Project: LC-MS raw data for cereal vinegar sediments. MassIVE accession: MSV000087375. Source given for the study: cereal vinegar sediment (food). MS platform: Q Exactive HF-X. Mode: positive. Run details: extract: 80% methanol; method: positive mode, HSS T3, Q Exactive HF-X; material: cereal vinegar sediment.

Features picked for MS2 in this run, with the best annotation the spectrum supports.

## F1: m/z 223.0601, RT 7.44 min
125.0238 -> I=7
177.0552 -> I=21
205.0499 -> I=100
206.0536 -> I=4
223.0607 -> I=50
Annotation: C11H11O5+; most likely C11H10O5 as [M+H]+. No structure assigned.

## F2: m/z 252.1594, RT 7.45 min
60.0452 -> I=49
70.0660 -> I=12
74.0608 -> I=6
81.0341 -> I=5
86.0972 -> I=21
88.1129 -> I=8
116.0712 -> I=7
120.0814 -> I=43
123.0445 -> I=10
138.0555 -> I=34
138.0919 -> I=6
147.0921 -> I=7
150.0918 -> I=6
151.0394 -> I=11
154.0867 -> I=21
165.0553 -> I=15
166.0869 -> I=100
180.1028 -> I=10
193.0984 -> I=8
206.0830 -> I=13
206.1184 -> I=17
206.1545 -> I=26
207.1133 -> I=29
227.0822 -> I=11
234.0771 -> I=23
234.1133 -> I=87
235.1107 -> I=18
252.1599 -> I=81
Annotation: C14H22NO3+; most likely C14H21NO3 as [M+H]+. No structure assigned.

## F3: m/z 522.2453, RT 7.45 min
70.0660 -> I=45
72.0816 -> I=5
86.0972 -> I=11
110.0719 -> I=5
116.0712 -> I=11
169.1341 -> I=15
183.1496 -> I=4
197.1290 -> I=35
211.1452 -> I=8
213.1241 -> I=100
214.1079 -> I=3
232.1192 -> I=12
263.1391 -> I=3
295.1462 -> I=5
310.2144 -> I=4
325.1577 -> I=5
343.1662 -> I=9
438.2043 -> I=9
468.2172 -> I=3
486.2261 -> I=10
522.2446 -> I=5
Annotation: C25H36N3O9+; most likely C25H35N3O9 as [M+H]+. No structure assigned. Likely class: Carboxylic acids and derivatives.
Ranked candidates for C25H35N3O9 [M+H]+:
  O=C(CNC(Cc1ccccc1)C(=O)N1CCCC1C(=O)N1CCCC1C(=O)O)C(O)C(O)C(O)CO (in silico) (0.16)
  not listed (0.84)

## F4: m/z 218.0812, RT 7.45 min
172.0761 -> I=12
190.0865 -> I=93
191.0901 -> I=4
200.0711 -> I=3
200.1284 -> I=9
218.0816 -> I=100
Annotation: C12H12NO3+; most likely C12H11NO3 as [M+H]+. No structure assigned. Likely class: Quinolines and derivatives.

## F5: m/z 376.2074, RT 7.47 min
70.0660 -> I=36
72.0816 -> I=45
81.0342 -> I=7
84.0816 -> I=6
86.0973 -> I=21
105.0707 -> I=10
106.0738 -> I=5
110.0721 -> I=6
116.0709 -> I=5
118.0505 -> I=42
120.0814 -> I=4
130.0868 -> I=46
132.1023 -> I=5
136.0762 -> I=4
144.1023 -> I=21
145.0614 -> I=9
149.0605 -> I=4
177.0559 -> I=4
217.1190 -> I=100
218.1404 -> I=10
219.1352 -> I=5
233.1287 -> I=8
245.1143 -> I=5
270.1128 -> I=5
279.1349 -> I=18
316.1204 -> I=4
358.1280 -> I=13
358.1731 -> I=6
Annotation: C16H30N3O7+; most likely C16H29N3O7 as [M+H]+. No structure assigned.

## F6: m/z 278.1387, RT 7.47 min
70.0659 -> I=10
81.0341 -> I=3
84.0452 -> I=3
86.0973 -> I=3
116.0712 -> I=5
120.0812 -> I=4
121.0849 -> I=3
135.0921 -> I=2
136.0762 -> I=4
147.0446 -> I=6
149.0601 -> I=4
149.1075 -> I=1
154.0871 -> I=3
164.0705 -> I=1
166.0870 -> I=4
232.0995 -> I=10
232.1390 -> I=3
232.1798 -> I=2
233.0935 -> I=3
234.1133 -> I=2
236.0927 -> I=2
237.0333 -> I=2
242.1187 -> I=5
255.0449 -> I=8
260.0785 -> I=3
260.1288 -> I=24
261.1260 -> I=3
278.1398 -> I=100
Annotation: Ion formula C15H20NO4+; adduct and structure open.

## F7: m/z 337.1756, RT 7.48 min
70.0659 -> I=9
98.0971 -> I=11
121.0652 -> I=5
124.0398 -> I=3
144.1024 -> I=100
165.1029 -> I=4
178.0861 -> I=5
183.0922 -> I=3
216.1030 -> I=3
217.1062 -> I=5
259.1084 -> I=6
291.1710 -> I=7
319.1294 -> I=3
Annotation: Ion formula C17H25N2O5+; adduct and structure open. Likely class: Carboxylic acids and derivatives.

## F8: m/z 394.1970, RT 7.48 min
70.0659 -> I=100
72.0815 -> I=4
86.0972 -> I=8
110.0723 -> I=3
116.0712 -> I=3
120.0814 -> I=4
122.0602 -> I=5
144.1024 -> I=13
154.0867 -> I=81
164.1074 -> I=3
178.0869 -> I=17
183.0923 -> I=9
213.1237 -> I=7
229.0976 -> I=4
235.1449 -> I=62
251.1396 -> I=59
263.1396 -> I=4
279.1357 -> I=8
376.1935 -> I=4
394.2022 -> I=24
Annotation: C19H28N3O6+; most likely C19H27N3O6 as [M+H]+. No structure assigned.

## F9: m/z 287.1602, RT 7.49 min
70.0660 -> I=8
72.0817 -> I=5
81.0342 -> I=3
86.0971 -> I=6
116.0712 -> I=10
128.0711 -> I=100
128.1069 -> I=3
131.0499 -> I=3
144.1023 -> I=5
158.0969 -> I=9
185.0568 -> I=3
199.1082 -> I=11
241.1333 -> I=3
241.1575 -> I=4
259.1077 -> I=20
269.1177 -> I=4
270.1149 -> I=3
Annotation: C13H23N2O5+; most likely C13H22N2O5 as [M+H]+. No structure assigned. Likely class: Carboxylic acids and derivatives.

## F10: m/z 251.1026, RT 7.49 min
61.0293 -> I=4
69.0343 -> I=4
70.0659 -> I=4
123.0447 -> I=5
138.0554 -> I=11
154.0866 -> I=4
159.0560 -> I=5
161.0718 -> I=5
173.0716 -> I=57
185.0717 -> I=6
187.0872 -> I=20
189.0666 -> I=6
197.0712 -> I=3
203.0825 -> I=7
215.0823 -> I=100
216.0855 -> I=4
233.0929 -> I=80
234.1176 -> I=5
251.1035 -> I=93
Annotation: C12H15N2O4+; most likely C12H14N2O4 as [M+H]+. No structure assigned.
Ranked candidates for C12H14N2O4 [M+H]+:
  2-(furan-2-yl)-5-(2S,3S,4-trihydroxybutyl)pyrazine, OCC(O)C(O)Cc1cnc(-c2ccco2)cn1 (0.18)
  2-(furan-2-yl)-6-(2S,3S,4-trihydroxybutyl)pyrazine, OCC(O)C(O)Cc1cncc(-c2ccco2)n1 (0.12)
  OCC(O)C(O)C(O)c1cnc2ccccc2n1 (0.05)
  not listed (0.65)

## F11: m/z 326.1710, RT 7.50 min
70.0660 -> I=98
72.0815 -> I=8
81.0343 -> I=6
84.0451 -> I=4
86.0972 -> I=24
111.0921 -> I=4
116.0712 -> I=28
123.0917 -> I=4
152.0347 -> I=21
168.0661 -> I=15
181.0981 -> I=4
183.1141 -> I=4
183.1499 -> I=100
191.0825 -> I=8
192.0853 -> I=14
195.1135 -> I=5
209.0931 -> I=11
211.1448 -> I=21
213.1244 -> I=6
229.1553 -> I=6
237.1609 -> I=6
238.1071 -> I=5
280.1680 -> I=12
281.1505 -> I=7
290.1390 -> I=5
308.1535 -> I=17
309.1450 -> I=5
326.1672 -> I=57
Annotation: No confident match or formula.

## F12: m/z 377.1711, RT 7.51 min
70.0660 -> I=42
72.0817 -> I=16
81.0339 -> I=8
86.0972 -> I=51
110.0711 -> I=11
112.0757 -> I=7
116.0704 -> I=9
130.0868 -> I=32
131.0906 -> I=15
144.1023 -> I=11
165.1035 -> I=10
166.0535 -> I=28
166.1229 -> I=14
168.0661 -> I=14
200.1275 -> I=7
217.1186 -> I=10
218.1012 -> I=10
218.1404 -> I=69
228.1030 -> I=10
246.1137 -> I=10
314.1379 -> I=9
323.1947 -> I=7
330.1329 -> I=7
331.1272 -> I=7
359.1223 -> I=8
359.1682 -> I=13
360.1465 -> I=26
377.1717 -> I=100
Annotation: Best ion formula, uncertain: C19H25N2O6+.

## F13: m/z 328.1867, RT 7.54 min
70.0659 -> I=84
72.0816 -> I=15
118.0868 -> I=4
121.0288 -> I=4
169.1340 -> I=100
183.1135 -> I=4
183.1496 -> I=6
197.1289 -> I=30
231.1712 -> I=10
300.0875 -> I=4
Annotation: C15H26N3O5+; most likely C15H25N3O5 as [M+H]+. No structure assigned.

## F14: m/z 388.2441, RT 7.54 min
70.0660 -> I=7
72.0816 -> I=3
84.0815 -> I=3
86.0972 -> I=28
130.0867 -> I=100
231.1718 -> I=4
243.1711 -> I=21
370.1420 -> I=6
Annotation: C18H34N3O6+; most likely C18H33N3O6 as [M+H]+. No structure assigned. Likely class: Carboxylic acids and derivatives.

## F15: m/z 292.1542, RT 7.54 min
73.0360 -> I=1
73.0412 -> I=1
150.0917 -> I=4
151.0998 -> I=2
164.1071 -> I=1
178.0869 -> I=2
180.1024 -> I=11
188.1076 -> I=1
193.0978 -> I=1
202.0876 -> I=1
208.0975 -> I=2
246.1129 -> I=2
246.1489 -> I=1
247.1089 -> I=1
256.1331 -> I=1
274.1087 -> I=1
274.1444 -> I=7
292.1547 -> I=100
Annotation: Ion formula C16H22NO4+; adduct and structure open.

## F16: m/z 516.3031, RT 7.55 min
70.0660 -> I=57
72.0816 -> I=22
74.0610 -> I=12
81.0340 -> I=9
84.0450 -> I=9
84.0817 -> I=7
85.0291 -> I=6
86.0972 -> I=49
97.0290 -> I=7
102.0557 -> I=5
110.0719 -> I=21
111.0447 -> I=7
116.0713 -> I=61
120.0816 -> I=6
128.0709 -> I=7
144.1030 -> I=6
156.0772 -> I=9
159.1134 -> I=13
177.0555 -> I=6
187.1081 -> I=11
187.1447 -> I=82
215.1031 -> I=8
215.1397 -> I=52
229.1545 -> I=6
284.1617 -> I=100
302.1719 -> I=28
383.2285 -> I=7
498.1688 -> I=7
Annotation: C23H42N5O8+; most likely C23H41N5O8 as [M+H]+. No structure assigned.

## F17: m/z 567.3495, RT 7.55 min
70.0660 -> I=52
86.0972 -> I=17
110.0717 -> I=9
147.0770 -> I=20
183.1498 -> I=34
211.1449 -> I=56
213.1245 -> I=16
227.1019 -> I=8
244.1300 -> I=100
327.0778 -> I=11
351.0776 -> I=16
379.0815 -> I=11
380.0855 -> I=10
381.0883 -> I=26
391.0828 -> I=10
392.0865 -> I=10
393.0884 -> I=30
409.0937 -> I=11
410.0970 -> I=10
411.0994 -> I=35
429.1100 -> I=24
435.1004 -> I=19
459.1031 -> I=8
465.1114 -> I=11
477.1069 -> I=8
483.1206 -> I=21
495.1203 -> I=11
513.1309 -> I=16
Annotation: C27H47N6O7+; most likely C27H46N6O7 as [M+H]+. No structure assigned. Likely class: Polypeptides.

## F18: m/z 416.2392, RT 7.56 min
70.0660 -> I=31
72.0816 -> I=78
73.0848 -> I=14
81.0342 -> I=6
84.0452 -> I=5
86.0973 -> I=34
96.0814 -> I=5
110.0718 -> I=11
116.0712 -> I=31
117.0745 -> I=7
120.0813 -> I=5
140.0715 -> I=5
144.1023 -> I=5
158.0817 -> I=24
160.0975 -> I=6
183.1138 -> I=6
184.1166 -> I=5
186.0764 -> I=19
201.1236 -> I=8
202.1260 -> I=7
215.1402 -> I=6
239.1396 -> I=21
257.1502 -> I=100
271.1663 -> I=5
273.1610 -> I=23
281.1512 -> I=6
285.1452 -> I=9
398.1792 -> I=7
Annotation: C19H34N3O7+; most likely C19H33N3O7 as [M+H]+. No structure assigned.

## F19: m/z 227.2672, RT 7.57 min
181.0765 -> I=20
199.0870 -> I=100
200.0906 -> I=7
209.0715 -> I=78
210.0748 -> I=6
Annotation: No confident match or formula.

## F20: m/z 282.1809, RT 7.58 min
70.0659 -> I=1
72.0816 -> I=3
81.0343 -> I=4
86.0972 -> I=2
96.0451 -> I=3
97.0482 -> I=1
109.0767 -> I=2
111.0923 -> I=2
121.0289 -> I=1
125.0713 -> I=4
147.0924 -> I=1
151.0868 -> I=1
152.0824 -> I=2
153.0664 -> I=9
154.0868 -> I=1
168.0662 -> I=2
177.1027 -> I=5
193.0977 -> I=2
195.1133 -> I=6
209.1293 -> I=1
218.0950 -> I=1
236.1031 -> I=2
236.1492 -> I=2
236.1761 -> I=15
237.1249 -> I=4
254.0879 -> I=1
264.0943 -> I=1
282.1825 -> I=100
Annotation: C14H24N3O3+; most likely C14H23N3O3 as [M+H]+. No structure assigned.
